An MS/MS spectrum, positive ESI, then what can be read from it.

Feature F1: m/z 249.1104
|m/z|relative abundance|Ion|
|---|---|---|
|81.0705|92|C6H9+|
|93.0713|102||
|95.0506|84||
|95.0859|96|C7H11+|
|99.0444|98|C5H7O2+|
|105.0703|94|C8H9+|
|107.0496|52|C7H7O+|
|107.0859|119|C8H11+|
|109.0651|77|C7H9O+|
|109.1016|60|C8H13+|
|111.0820|53||
|119.0859|89|C9H11+|
|121.0652|71|C8H9O+|
|121.1015|83|C9H13+|
|123.0806|64|C8H11O+|
|131.0874|107||
|133.1029|93||
|135.0806|88|C9H11O+|
|145.1031|127||
|147.0805|52|C10H11O+|
|147.1170|79|C11H15+|
|149.0961|69|C10H13O+|
|159.0827|68||
|159.1168|51||
|171.1169|56||
|173.0961|174|C12H13O+ (H5NaO3 lost)|
|173.1348|55||
|187.1117|103||
|189.1277|62||
|191.1092|82||
|205.1256|57||
|215.1068|116||
|231.1378|80||
|233.1168|84||
|233.1571|62||
|249.1098|999|C12H18NaO4+ (precursor)|
-> Ion C12H18NaO4+, likely [M+Na]+ of C12H18O4; structure open. This ion alone may not settle the call. Estimated probability 0.90. RT = 3.4 min

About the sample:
Source given for the study: environmental samples
MS platform: Q Exactive
Study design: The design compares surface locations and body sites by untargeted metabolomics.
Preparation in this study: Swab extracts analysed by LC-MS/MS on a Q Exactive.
Run details: area: driver; material: car surface swab
Study: MS Human habitat Group 3
MassIVE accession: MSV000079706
